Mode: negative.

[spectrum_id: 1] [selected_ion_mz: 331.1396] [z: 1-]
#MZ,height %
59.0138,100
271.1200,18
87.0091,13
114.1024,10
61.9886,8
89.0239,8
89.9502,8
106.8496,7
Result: The ion is C15H23O8-. It comes off at 2.1 min. Collision energy 30.
Peaks: 89.0239: C3H5O3-; 87.0091: C3H3O3-; 59.0138: C2H3O2-

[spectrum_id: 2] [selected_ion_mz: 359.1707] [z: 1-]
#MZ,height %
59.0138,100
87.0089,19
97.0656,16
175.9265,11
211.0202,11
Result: The ion is C17H27O8-. It comes off at 2.1 min. Collision energy 30.
Peaks: 97.0656: C6H9O-; 87.0089: C3H3O3-; 59.0138: C2H3O2-

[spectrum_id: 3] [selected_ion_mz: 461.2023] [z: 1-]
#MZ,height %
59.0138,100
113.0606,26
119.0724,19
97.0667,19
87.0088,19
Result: The ion is C21H33O11-. It comes off at 2.1 min. Collision energy 30.
Peaks: 113.0606: C6H9O2-; 97.0667: C6H9O-; 87.0088: C3H3O3-; 59.0138: C2H3O2-

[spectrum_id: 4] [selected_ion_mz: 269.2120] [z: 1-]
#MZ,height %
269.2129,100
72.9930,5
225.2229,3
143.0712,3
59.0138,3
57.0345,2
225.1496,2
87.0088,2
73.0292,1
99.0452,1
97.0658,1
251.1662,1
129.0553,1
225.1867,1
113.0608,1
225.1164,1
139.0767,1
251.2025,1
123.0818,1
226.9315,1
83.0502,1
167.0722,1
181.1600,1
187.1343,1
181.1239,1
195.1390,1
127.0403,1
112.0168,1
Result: The ion is C16H29O3-. It comes off at 2.1 min. Collision energy 30.
Peaks: 269.2129: precursor; 251.2025: C16H27O2-; 225.2229: C15H29O-; 225.1867: C14H25O2-; 225.1496: C13H21O3-; 195.1390: C12H19O2-; 187.1343: C10H19O3-; 181.1600: C12H21O-; 181.1239: C11H17O2-; 143.0712: C7H11O3-; 139.0767: C8H11O2-; 129.0553: C6H9O3-; 127.0403: C6H7O3-; 123.0818: C8H11O-; 113.0608: C6H9O2-; 99.0452: C5H7O2-; 97.0658: C6H9O-; 87.0088: C3H3O3-; 83.0502: C5H7O-; 73.0292: C3H5O2-; 72.9930: C2HO3-; 59.0138: C2H3O2-; 57.0345: C3H5O-

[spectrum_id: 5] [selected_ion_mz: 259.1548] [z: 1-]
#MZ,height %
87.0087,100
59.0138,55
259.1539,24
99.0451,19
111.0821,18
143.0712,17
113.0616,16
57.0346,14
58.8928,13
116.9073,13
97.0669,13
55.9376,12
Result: The ion is C13H23O5-. It comes off at 2.1 min. Collision energy 30.
Peaks: 259.1539: precursor; 143.0712: C7H11O3-; 113.0616: C6H9O2-; 111.0821: C7H11O-; 99.0451: C5H7O2-; 87.0087: C3H3O3-; 59.0138: C2H3O2-; 57.0346: C3H5O-

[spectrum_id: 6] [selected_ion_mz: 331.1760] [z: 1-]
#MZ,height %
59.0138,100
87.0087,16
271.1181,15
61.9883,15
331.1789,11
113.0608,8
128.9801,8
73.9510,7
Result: The ion is C16H27O7-. It comes off at 2.1 min. Collision energy 30.
Peaks: 331.1789: precursor; 271.1181: C13H19O6-; 113.0608: C6H9O2-; 87.0087: C3H3O3-; 59.0138: C2H3O2-

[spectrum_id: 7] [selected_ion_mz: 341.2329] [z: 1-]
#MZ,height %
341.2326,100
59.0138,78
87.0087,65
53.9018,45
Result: The ion is C19H33O5-. It comes off at 2.1 min. Collision energy 30.
Peaks: 341.2326: precursor; 87.0087: C3H3O3-; 59.0138: C2H3O2-

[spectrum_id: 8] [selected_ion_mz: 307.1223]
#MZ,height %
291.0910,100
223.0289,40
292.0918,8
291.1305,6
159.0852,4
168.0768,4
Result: No annotation. It comes off at 2.1 min. Collision energy 30.

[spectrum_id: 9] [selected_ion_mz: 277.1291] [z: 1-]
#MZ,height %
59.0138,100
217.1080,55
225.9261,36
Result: The ion is C12H21O7-. It comes off at 2.1 min. Collision energy 30.
Peaks: 217.1080: C10H17O5-; 59.0138: C2H3O2-

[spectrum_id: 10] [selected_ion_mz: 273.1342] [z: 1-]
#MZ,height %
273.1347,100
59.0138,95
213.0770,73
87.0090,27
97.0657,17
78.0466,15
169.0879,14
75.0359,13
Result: The ion is C13H21O6-. It comes off at 2.1 min. Collision energy 30.
Peaks: 273.1347: precursor; 213.0770: C10H13O5-; 169.0879: C9H13O3-; 97.0657: C6H9O-; 87.0090: C3H3O3-; 78.0466: C6H6-•; 59.0138: C2H3O2-

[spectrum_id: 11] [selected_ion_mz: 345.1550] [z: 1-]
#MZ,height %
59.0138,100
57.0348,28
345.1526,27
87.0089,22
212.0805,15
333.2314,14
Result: Tentative composition C16H25O8-. It comes off at 2.1 min. Collision energy 30.
Peaks: 345.1526: precursor; 87.0089: C3H3O3-; 59.0138: C2H3O2-; 57.0348: C3H5O-

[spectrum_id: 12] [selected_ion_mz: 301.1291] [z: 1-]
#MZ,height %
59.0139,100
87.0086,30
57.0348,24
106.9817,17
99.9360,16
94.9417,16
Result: The ion is C14H21O7-. It comes off at 2.1 min. Collision energy 30.
Peaks: 87.0086: C3H3O3-; 59.0139: C2H3O2-; 57.0348: C3H5O-

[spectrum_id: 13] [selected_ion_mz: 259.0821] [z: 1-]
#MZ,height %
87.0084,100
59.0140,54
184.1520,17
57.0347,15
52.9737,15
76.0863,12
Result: The ion is C11H15O7-. It comes off at 2.1 min. Collision energy 30.
Peaks: 87.0084: C3H3O3-; 59.0140: C2H3O2-; 57.0347: C3H5O-

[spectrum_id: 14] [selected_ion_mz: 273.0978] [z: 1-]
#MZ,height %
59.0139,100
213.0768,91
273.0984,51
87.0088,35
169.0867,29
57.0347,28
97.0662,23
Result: The ion is C12H17O7-. It comes off at 2.1 min. Collision energy 30.
Peaks: 273.0984: precursor; 213.0768: C10H13O5-; 169.0867: C9H13O3-; 97.0662: C6H9O-; 87.0088: C3H3O3-; 59.0139: C2H3O2-; 57.0347: C3H5O-

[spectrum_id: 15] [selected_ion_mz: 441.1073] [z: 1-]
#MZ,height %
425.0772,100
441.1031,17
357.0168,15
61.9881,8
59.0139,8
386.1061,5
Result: No annotation. It comes off at 2.1 min. Collision energy 30.

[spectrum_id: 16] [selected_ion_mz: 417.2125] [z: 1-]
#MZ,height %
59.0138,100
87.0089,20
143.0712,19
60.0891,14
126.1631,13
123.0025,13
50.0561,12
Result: The ion is C20H33O9-. It comes off at 2.1 min. Collision energy 30.
Peaks: 143.0712: C7H11O3-; 87.0089: C3H3O3-; 59.0138: C2H3O2-

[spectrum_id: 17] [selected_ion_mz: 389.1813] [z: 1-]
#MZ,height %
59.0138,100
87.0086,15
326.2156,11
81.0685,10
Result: The ion is C18H29O9-. It comes off at 2.1 min. Collision energy 30.
Peaks: 87.0086: C3H3O3-; 59.0138: C2H3O2-

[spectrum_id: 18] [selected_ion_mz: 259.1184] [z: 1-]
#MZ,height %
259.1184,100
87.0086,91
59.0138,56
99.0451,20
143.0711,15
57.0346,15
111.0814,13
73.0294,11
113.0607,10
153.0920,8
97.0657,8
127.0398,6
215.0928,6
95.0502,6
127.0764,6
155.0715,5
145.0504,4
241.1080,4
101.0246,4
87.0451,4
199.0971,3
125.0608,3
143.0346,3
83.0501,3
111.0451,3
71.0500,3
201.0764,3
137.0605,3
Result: The ion is C12H19O6-. It comes off at 2.2 min. Collision energy 30.
Peaks: 259.1184: precursor; 241.1080: C12H17O5-; 215.0928: C10H15O5-; 155.0715: C8H11O3-; 153.0920: C9H13O2-; 145.0504: C6H9O4-; 143.0711: C7H11O3-; 127.0764: C7H11O2-; 127.0398: C6H7O3-; 113.0607: C6H9O2-; 111.0814: C7H11O-; 101.0246: C4H5O3-; 99.0451: C5H7O2-; 97.0657: C6H9O-; 95.0502: C6H7O-; 87.0451: C4H7O2-; 87.0086: C3H3O3-; 73.0294: C3H5O2-; 59.0138: C2H3O2-; 57.0346: C3H5O-

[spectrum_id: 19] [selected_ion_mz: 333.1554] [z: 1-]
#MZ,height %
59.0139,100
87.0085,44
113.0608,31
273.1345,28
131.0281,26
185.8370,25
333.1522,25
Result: The ion is C15H25O8-. It comes off at 2.2 min. Collision energy 30.
Peaks: 333.1522: precursor; 273.1345: C13H21O6-; 113.0608: C6H9O2-; 87.0085: C3H3O3-; 59.0139: C2H3O2-

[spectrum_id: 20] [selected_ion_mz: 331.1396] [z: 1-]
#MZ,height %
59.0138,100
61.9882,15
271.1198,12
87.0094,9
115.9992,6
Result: The ion is C15H23O8-. It comes off at 2.2 min. Collision energy 30.
Peaks: 87.0094: C3H3O3-; 59.0138: C2H3O2-

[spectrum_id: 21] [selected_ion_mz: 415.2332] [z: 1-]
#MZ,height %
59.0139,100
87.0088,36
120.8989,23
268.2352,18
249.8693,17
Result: The ion is C21H35O8-. It comes off at 2.2 min. Collision energy 30.
Peaks: 87.0088: C3H3O3-; 59.0139: C2H3O2-

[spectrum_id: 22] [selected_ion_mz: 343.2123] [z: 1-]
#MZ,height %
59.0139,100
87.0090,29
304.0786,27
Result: The ion is C18H31O6-. It comes off at 2.2 min. Collision energy 30.
Peaks: 87.0090: C3H3O3-; 59.0139: C2H3O2-

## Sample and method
Organism: Caenorhabditis elegans
Instrument: Thermo Orbitrap ID-X Tribrid
Material: whole worms (day 1 adults)
Medium: NGM plates with OP50, 51 mM NaCl
Method: negative mode lipidomics, C18
Time: day 1 adult
Genotype: osm-8(dr170) mutant
Sample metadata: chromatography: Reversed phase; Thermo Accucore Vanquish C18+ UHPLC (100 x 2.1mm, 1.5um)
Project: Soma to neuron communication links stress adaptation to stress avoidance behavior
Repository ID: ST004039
